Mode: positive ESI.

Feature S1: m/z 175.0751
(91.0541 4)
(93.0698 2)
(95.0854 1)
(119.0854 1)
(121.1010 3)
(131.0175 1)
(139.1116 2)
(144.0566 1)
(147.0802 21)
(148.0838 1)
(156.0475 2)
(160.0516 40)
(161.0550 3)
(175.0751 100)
Ion formula C11H11O2+; adduct and structure open. Estimated probability 1.00. Retention 0.8 min.
Possible structures for C11H10O2 [M+H]+ (probability): 4-Methoxy-1-naphthol, COc1ccc(O)c2ccccc12: 0.37; 8-Methoxynaphthalene-1-ol, COc1cccc2cccc(O)c12: 0.06; 5-methoxynaphthalen-1-ol, COc1cccc2c(O)cccc12: 0.06; other: 0.51
Peak formulas, by exact mass: 91.0541 C7H7+ loss of C4H4O2; 93.0698 C7H9+ loss of C4H2O2; 147.0802 C10H11O+ loss of CO; 160.0516 C10H8O2+•; 175.0751 precursor

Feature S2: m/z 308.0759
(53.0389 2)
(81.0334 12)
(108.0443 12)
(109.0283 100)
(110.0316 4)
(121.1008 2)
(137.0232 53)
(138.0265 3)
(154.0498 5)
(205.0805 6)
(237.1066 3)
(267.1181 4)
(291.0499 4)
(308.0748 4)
Ion formula C14H14NO7+; adduct and structure open. Estimated probability 0.99. Retention 0.8 min.
Peak formulas, by exact mass: 81.0334 C5H5O+; 108.0443 C6H6NO+; 109.0283 C6H5O2+ loss of C8H9NO5; 137.0232 C7H5O3+ loss of C7H9NO4; 154.0498 C7H8NO3+ loss of C7H6O4; 308.0748 precursor

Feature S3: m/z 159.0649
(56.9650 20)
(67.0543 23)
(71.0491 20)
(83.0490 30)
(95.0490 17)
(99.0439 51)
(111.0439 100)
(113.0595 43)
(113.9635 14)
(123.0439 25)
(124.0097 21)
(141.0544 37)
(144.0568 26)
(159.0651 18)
Ion formula C7H11O4+; adduct and structure open. Estimated probability 1.00. Retention 0.8 min.
Peak formulas, by exact mass: 67.0543 C5H7+ loss of C2H4O4; 71.0491 C4H7O+ loss of C3H4O3; 83.0490 C5H7O+ loss of C2H4O3; 95.0490 C6H7O+ loss of CH2O2 + H2O; 99.0439 C5H7O2+ loss of C2H4O2; 111.0439 C6H7O2+ loss of CH4O2; 113.0595 C6H9O2+ loss of CH2O2; 123.0439 C7H7O2+ loss of 2 H2O; 141.0544 C7H9O3+ loss of H2O; 159.0651 precursor

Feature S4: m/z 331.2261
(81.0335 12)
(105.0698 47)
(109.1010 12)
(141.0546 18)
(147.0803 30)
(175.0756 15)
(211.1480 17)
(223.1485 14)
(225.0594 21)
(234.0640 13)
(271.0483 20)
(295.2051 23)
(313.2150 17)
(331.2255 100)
Ion formula C21H31O3+; adduct and structure open. Estimated probability 0.99. Retention 0.9 min.
Peak formulas, by exact mass: 81.0335 C5H5O+; 105.0698 C8H9+; 109.1010 C8H13+; 141.0546 C7H9O3+ loss of C14H22; 147.0803 C10H11O+ loss of C11H20O2; 175.0756 C11H11O2+ loss of C10H20O; 211.1480 C16H19+ loss of C5H12O3; 295.2051 C21H27O+ loss of 2 H2O; 313.2150 C21H29O2+ loss of H2O; 331.2255 precursor

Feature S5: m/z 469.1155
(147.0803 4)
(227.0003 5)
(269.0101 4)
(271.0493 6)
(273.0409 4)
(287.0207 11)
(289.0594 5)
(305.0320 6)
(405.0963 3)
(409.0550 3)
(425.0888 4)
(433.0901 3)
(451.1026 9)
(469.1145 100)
Unknown. Retention 0.9 min.

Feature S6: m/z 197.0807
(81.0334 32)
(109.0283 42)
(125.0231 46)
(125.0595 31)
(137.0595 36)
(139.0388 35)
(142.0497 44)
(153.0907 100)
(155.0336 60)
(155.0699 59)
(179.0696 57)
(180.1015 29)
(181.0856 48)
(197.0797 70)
Ion formula C10H13O4+; adduct and structure open. Estimated probability 1.00. Retention 0.9 min.
Peak formulas, by exact mass: 81.0334 C5H5O+ loss of C5H8O3; 109.0283 C6H5O2+ loss of C4H8O2; 125.0231 C6H5O3+ loss of C4H8O; 125.0595 C7H9O2+ loss of C3H4O2; 137.0595 C8H9O2+ loss of C2H4O2; 139.0388 C7H7O3+ loss of C3H6O; 153.0907 C9H13O2+ loss of CO2; 155.0336 C7H7O4+ loss of C3H6; 155.0699 C8H11O3+ loss of C2H2O; 179.0696 C10H11O3+ loss of H2O; 197.0797 precursor

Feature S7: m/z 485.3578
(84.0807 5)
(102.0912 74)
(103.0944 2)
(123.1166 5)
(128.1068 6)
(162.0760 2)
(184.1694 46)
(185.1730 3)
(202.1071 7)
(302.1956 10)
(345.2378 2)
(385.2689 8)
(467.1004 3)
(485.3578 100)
Ion C26H49N2O6+, likely [M+H]+ of C26H48N2O6; structure open. Likely class: Piperidines. Estimated probability 0.97. Retention 0.9 min.
Possible structures for C26H48N2O6 [M+H]+ (probability): CC1(C)CC(OC(=O)CCC(=O)OC2CC(C)(C)N(CCO)C(C)(C)C2)CC(C)(C)N1CCO: 0.49; CCON1C(C)(C)CC(OC(=O)CCC(=O)OC2CC(C)(C)N(OCC)C(C)(C)C2)CC1(C)C: 0.05; other: 0.46
Peak formulas, by exact mass: 84.0807 C5H10N+; 102.0912 C5H12NO+; 123.1166 C9H15+; 128.1068 C7H14NO+; 184.1694 C11H22NO+; 202.1071 C9H16NO4+; 302.1956 C15H28NO5+ loss of C11H21NO; 385.2689 C20H37N2O5+ loss of C6H12O; 485.3578 precursor

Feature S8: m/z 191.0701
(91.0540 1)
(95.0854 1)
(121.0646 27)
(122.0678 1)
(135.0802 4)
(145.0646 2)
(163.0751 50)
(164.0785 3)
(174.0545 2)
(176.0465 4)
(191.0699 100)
Ion formula C11H11O3+; adduct and structure open. Estimated probability 1.00. Retention 0.9 min.
Peak formulas, by exact mass: 121.0646 C8H9O+ loss of C3H2O2; 135.0802 C9H11O+ loss of C2O2; 163.0751 C10H11O2+ loss of CO; 191.0699 precursor

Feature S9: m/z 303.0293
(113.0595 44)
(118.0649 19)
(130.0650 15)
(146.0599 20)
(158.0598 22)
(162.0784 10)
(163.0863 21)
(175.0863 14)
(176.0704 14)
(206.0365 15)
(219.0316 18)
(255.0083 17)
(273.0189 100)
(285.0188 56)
Ion C12H13Cl2N2O3+, likely [M+H]+ of C12H12Cl2N2O3; structure open. Estimated probability 0.92. Retention 0.9 min.
Peak formulas, by exact mass: 113.0595 C6H9O2+ loss of C6H4Cl2N2O; 118.0649 C8H8N+ loss of C4H5Cl2NO3; 130.0650 C9H8N+ loss of C3H5Cl2NO3; 146.0599 C9H8NO+ loss of C3H5Cl2NO2; 158.0598 C10H8NO+ loss of C2H5Cl2NO2; 162.0784 C9H10N2O+•; 163.0863 C9H11N2O+ loss of C3H2Cl2O2; 175.0863 C10H11N2O+ loss of C2H2Cl2O2; 176.0704 C10H10NO2+ loss of C2H3Cl2NO; 206.0365 C11H9ClNO+ loss of CH4ClNO2; 219.0316 C11H8ClN2O+ loss of CH5ClO2; 255.0083 C11H9Cl2N2O+ loss of CH4O2; 273.0189 C11H11Cl2N2O2+ loss of CH2O; 285.0188 C12H11Cl2N2O2+ loss of H2O

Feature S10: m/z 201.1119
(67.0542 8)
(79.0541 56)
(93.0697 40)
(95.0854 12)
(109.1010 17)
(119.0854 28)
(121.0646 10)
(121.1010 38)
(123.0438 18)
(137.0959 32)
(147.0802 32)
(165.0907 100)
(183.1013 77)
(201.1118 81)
Ion formula C10H17O4+; adduct and structure open. Estimated probability 1.00. Retention 1.0 min.
Peak formulas, by exact mass: 67.0542 C5H7+ loss of C5H10O4; 79.0541 C6H7+ loss of C4H10O4; 93.0697 C7H9+ loss of C3H8O4; 95.0854 C7H11+ loss of C3H6O4; 109.1010 C8H13+ loss of C2H4O4; 119.0854 C9H11+ loss of CH6O4; 121.0646 C8H9O+ loss of C2H8O3; 123.0438 C7H7O2+ loss of C3H10O2; 137.0959 C9H13O+ loss of CH2O2 + H2O; 147.0802 C10H11O+ loss of 3 H2O; 165.0907 C10H13O2+ loss of 2 H2O; 183.1013 C10H15O3+ loss of H2O; 201.1118 precursor

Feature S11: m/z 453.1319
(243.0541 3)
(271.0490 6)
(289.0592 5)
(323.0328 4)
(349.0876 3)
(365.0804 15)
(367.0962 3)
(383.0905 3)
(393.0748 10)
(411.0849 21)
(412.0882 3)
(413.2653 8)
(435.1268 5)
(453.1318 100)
Unknown. Retention 1.0 min.

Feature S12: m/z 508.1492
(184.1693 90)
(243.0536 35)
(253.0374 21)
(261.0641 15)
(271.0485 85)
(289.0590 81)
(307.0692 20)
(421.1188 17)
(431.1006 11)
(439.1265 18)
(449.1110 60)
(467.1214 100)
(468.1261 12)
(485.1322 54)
Unassigned. Retention 1.0 min.

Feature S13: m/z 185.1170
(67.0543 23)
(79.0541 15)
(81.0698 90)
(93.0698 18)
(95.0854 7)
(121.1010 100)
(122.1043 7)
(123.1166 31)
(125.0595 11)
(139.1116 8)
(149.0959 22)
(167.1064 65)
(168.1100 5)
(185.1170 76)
Ion C10H17O3+, likely [M+H]+ of C10H16O3; structure open. Estimated probability 0.94. Retention 1.0 min.
Peak formulas, by exact mass: 67.0543 C5H7+ loss of C5H10O3; 79.0541 C6H7+ loss of C4H10O3; 81.0698 C6H9+ loss of C4H8O3; 93.0698 C7H9+ loss of C3H8O3; 95.0854 C7H11+ loss of C3H6O3; 123.1166 C9H15+ loss of CH2O3; 125.0595 C7H9O2+ loss of C3H8O; 139.1116 C9H15O+ loss of CH2O2; 149.0959 C10H13O+ loss of 2 H2O; 167.1064 C10H15O2+ loss of H2O; 185.1170 precursor

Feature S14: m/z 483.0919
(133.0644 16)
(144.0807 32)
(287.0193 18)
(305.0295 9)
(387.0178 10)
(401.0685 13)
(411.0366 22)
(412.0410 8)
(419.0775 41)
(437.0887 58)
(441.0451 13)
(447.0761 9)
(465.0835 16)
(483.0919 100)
Not annotated. Retention 1.1 min.

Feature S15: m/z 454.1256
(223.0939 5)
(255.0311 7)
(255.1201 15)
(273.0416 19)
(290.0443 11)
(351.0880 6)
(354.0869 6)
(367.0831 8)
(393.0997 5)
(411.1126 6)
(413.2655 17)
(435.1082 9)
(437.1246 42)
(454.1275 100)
Unassigned. Retention 1.1 min.

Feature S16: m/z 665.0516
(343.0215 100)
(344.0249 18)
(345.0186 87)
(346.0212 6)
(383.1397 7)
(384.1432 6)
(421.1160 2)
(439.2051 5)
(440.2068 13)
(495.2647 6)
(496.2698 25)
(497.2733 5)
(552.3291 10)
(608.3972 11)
No confident match or formula. Retention 1.2 min.

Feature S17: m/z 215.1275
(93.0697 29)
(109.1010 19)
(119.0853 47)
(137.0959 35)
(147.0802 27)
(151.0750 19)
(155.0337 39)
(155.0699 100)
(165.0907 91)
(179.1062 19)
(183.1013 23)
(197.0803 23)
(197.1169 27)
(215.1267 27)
Ion formula C11H19O4+; adduct and structure open. Estimated probability 1.00. Retention 1.2 min.
Peak formulas, by exact mass: 93.0697 C7H9+ loss of C4H10O4; 109.1010 C8H13+ loss of C3H6O4; 119.0853 C9H11+ loss of C2H8O4; 137.0959 C9H13O+ loss of C2H6O3; 147.0802 C10H11O+ loss of CH8O3; 151.0750 C9H11O2+ loss of C2H8O2; 155.0699 C8H11O3+ loss of C3H8O; 165.0907 C10H13O2+ loss of CH6O2; 179.1062 C11H15O2+ loss of 2 H2O; 183.1013 C10H15O3+ loss of CH4O; 197.1169 C11H17O3+ loss of H2O; 215.1267 precursor

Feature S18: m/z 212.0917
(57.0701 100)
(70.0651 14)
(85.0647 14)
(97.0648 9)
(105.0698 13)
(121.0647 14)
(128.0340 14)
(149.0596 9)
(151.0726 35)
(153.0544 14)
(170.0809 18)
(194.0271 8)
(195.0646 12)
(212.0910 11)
Ion formula C10H14NO4+; adduct and structure open. Estimated probability 1.00. Retention 1.2 min.
Peak formulas, by exact mass: 57.0701 C4H9+ loss of C6H5NO4; 70.0651 C4H8N+ loss of C6H6O4; 85.0647 C5H9O+ loss of C5H5NO3; 97.0648 C6H9O+ loss of C4H5NO3; 105.0698 C8H9+ loss of C2H5NO4; 121.0647 C8H9O+ loss of C2H5NO3; 128.0340 C5H6NO3+ loss of C5H8O; 149.0596 C9H9O2+ loss of CH5NO2; 153.0544 C8H9O3+ loss of C2H5NO; 170.0809 C8H12NO3+ loss of C2H2O; 195.0646 C10H11O4+ loss of NH3; 212.0910 precursor

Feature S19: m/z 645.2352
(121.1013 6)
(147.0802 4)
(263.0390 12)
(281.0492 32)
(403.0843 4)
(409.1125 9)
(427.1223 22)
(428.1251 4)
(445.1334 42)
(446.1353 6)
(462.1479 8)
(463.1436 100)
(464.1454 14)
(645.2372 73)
Not annotated. Retention 1.2 min.

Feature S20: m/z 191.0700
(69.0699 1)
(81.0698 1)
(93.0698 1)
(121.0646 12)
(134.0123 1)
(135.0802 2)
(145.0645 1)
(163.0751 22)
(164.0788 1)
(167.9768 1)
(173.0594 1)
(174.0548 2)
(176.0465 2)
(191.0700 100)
Ion formula C11H11O3+; adduct and structure open. Estimated probability 1.00. Retention 1.3 min.
Peak formulas, by exact mass: 121.0646 C8H9O+ loss of C3H2O2; 135.0802 C9H11O+ loss of C2O2; 163.0751 C10H11O2+ loss of CO; 191.0700 precursor

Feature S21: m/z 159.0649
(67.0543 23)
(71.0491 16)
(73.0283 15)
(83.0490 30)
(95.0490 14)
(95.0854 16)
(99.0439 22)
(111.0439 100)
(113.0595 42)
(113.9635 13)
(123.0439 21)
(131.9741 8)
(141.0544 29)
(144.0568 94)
Ion C7H11O4+, likely [M+H]+ of C7H10O4; structure open. Estimated probability 0.90. Retention 1.3 min.
Peak formulas, by exact mass: 67.0543 C5H7+ loss of C2H4O4; 71.0491 C4H7O+ loss of C3H4O3; 73.0283 C3H5O2+ loss of C4H6O2; 83.0490 C5H7O+ loss of C2H4O3; 95.0490 C6H7O+ loss of CH2O2 + H2O; 99.0439 C5H7O2+ loss of C2H4O2; 111.0439 C6H7O2+ loss of CH4O2; 113.0595 C6H9O2+ loss of CH2O2; 123.0439 C7H7O2+ loss of 2 H2O; 141.0544 C7H9O3+ loss of H2O

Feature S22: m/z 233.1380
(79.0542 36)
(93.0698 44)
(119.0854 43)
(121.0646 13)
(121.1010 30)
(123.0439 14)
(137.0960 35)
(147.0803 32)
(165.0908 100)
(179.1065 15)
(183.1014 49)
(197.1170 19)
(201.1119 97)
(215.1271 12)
Ion C11H21O5+, likely [M+H]+ of C11H20O5; structure open. Estimated probability 0.97. Retention 1.3 min.
Peak formulas, by exact mass: 79.0542 C6H7+ loss of C5H14O5; 93.0698 C7H9+ loss of C4H12O5; 119.0854 C9H11+ loss of C2H10O5; 121.0646 C8H9O+ loss of C3H12O4; 123.0439 C7H7O2+ loss of C4H14O3; 137.0960 C9H13O+ loss of C2H8O4; 147.0803 C10H11O+ loss of CH10O4; 165.0908 C10H13O2+ loss of CH8O3; 179.1065 C11H15O2+ loss of 3 H2O; 183.1014 C10H15O3+ loss of CH6O2; 197.1170 C11H17O3+ loss of 2 H2O; 201.1119 C10H17O4+ loss of CH4O; 215.1271 C11H19O4+ loss of H2O

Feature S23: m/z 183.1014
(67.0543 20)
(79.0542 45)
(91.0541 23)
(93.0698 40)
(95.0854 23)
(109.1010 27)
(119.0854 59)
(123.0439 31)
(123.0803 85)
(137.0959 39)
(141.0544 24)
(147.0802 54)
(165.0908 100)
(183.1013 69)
Ion formula C10H15O3+; adduct and structure open. Estimated probability 1.00. Possibly an in-source product of S22. Retention 1.3 min.
Peak formulas, by exact mass: 67.0543 C5H7+ loss of C5H8O3; 79.0542 C6H7+ loss of C4H8O3; 91.0541 C7H7+ loss of C3H8O3; 93.0698 C7H9+ loss of C3H6O3; 95.0854 C7H11+ loss of C3H4O3; 109.1010 C8H13+ loss of C2H2O3; 119.0854 C9H11+ loss of CH2O2 + H2O; 123.0439 C7H7O2+ loss of C3H8O; 123.0803 C8H11O+ loss of C2H4O2; 137.0959 C9H13O+ loss of CH2O2; 141.0544 C7H9O3+ loss of C3H6; 147.0802 C10H11O+ loss of 2 H2O; 165.0908 C10H13O2+ loss of H2O; 183.1013 precursor

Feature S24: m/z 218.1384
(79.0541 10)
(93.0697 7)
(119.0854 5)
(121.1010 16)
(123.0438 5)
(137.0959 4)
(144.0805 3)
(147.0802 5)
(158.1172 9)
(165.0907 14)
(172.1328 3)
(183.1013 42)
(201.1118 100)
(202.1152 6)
Ion formula C10H20NO4+; adduct and structure open. Estimated probability 1.00. Retention 1.4 min.
Peak formulas, by exact mass: 79.0541 C6H7+ loss of C4H13NO4; 93.0697 C7H9+ loss of C3H11NO4; 119.0854 C9H11+ loss of CH9NO4; 123.0438 C7H7O2+ loss of C3H13NO2; 137.0959 C9H13O+ loss of CH7NO3; 147.0802 C10H11O+ loss of H9NO3; 158.1172 C8H16NO2+ loss of C2H4O2; 165.0907 C10H13O2+ loss of 2 H2O + NH3; 183.1013 C10H15O3+ loss of H2O + NH3; 201.1118 C10H17O4+ loss of NH3

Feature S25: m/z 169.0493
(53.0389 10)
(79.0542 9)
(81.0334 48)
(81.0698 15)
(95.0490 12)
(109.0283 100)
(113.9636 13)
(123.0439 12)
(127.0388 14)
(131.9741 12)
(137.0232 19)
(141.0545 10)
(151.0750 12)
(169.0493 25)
Ion formula C8H9O4+; adduct and structure open. Estimated probability 1.00. Retention 1.4 min.
Peak formulas, by exact mass: 53.0389 C4H5+ loss of C4H4O4; 79.0542 C6H7+ loss of C2H2O4; 81.0334 C5H5O+ loss of C3H4O3; 81.0698 C6H9+ loss of C2O4; 95.0490 C6H7O+ loss of C2H2O3; 109.0283 C6H5O2+ loss of C2H4O2; 123.0439 C7H7O2+ loss of CH2O2; 127.0388 C6H7O3+ loss of C2H2O; 137.0232 C7H5O3+ loss of CH4O; 141.0545 C7H9O3+ loss of CO; 169.0493 precursor

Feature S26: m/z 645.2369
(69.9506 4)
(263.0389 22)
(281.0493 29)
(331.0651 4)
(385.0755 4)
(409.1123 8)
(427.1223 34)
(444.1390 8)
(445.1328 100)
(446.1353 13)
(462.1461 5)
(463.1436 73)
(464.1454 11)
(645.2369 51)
No annotation. Retention 1.4 min.

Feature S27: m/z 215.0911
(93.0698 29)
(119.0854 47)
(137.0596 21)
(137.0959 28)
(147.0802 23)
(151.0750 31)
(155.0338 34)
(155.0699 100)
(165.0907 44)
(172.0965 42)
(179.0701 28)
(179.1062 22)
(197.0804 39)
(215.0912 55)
Ion C10H15O5+, likely [M+H]+ of C10H14O5; structure open. Estimated probability 0.80. Retention 1.5 min.
Peak formulas, by exact mass: 93.0698 C7H9+ loss of C3H6O5; 119.0854 C9H11+ loss of CH4O5; 137.0596 C8H9O2+ loss of C2H6O3; 137.0959 C9H13O+ loss of CH2O4; 151.0750 C9H11O2+ loss of CH2O2 + H2O; 155.0338 C7H7O4+ loss of C3H8O; 155.0699 C8H11O3+ loss of C2H4O2; 179.0701 C10H11O3+ loss of 2 H2O; 197.0804 C10H13O4+ loss of H2O; 215.0912 precursor

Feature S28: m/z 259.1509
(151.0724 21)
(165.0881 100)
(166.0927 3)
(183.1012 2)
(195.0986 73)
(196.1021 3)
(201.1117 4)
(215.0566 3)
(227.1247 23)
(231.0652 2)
Ion C9H19N6O3+, likely [M+H]+ of C9H18N6O3; structure open. Likely class: Triazines. Estimated probability 0.97. Retention 1.5 min.
Possible structures for C9H18N6O3 [M+H]+ (probability): COCNc1nc(NCOC)nc(NCOC)n1: 0.45; COCNc1nc(N)nc(N(COC)COC)n1: 0.24; other: 0.31
Peak formulas, by exact mass: 165.0881 C6H9N6+ loss of C3H10O3; 195.0986 C7H11N6O+ loss of C2H8O2; 227.1247 C8H15N6O2+ loss of CH4O

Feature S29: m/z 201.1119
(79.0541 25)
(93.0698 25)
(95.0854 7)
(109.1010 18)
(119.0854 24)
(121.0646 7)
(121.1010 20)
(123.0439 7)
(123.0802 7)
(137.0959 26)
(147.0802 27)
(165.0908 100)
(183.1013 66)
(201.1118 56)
Ion formula C10H17O4+; adduct and structure open. Estimated probability 1.00. Retention 1.5 min.
Peak formulas, by exact mass: 79.0541 C6H7+ loss of C4H10O4; 93.0698 C7H9+ loss of C3H8O4; 95.0854 C7H11+ loss of C3H6O4; 109.1010 C8H13+ loss of C2H4O4; 119.0854 C9H11+ loss of CH6O4; 121.0646 C8H9O+ loss of C2H8O3; 123.0439 C7H7O2+ loss of C3H10O2; 123.0802 C8H11O+ loss of C2H6O3; 137.0959 C9H13O+ loss of CH2O2 + H2O; 147.0802 C10H11O+ loss of 3 H2O; 165.0908 C10H13O2+ loss of 2 H2O; 183.1013 C10H15O3+ loss of H2O; 201.1118 precursor

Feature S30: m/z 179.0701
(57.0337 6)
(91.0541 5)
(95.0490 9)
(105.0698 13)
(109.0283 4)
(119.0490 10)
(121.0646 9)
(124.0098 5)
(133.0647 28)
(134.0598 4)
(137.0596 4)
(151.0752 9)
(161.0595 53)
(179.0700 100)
Ion formula C10H11O3+; adduct and structure open. Estimated probability 1.00. Retention 1.5 min.
Peak formulas, by exact mass: 57.0337 C3H5O+ loss of C7H6O2; 91.0541 C7H7+ loss of C3H4O3; 95.0490 C6H7O+ loss of C4H4O2; 105.0698 C8H9+ loss of C2H2O3; 109.0283 C6H5O2+ loss of C4H6O; 119.0490 C8H7O+ loss of C2H4O2; 121.0646 C8H9O+ loss of C2H2O2; 133.0647 C9H9O+ loss of CH2O2; 137.0596 C8H9O2+ loss of C2H2O; 151.0752 C9H11O2+ loss of CO; 161.0595 C10H9O2+ loss of H2O; 179.0700 precursor

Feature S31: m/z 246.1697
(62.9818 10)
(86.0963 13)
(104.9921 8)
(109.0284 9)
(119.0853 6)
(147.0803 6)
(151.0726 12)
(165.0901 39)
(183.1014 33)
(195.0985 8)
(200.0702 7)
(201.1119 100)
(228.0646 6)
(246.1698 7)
Ion C12H24NO4+, likely [M+NH4]+ of C12H20O4; structure open. Estimated probability 0.91. Retention 1.5 min.
Peak formulas, by exact mass: 109.0284 C6H5O2+ loss of C6H19NO2; 119.0853 C9H11+ loss of C3H13NO4; 147.0803 C10H11O+ loss of C2H13NO3; 165.0901 C10H13O2+ loss of C2H11NO2; 183.1014 C10H15O3+ loss of C2H9NO; 201.1119 C10H17O4+ loss of C2H7N; 246.1698 precursor

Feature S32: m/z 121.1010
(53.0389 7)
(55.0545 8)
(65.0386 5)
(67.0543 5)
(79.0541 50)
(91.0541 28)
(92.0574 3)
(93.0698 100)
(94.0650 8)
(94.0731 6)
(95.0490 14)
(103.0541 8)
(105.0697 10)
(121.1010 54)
Ion formula C9H13+; adduct and structure open. Estimated probability 1.00. Retention 1.6 min.
Peak formulas, by exact mass: 53.0389 C4H5+ loss of C5H8; 55.0545 C4H7+ loss of C5H6; 65.0386 C5H5+ loss of C4H8; 67.0543 C5H7+ loss of C4H6; 79.0541 C6H7+ loss of C3H6; 91.0541 C7H7+ loss of C2H6; 93.0698 C7H9+ loss of C2H4; 105.0697 C8H9+ loss of CH4

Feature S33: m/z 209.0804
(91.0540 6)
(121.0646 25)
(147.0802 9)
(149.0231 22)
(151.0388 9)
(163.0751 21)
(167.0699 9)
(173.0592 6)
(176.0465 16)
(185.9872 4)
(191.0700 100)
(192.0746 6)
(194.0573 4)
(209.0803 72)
Ion C11H13O4+, likely [M+H]+ of C11H12O4; structure open. Estimated probability 0.96. Retention 1.6 min.
Peak formulas, by exact mass: 91.0540 C7H7+ loss of C4H6O4; 121.0646 C8H9O+ loss of C3H4O3; 147.0802 C10H11O+ loss of CH2O3; 149.0231 C8H5O3+ loss of C3H8O; 151.0388 C8H7O3+ loss of C3H6O; 163.0751 C10H11O2+ loss of CH2O2; 167.0699 C9H11O3+ loss of C2H2O; 173.0592 C11H9O2+ loss of 2 H2O; 176.0465 C10H8O3+•; 191.0700 C11H11O3+ loss of H2O; 209.0803 precursor

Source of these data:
Sample origin: Alternaria
MS platform: Q Exactive
Time: 3 weeks
Material: fungal culture extract
Extract: ethyl acetate
Method: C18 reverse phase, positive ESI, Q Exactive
Project: Chemical and Genetic Fungal Diversity
